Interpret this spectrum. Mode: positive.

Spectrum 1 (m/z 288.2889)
95.0846  15 <C7H11+>
107.0858  10 <C8H11+>
109.0987  13
113.0079  9
123.1200  9
129.0710  10
140.9977  9
145.0483  9
159.1200  9
161.0944  12
163.0479  9
226.2404  11
240.2673  83 <C16H34N+ (CH4O2 lost)>
241.1279  10
241.2711  28
252.2680  17 <C17H34N+ (2 H2O lost)>
270.2776  100 <C17H36NO+ (H2O lost)>
271.2790  16
Interpretation: The ion is C17H38NO2+. (p = 0.98). tR 485 s.

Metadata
The study covers: Homo sapiens, Rattus norvegicus
MS platform: maXis
Preparation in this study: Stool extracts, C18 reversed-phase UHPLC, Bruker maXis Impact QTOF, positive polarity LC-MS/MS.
Material: stool
Method: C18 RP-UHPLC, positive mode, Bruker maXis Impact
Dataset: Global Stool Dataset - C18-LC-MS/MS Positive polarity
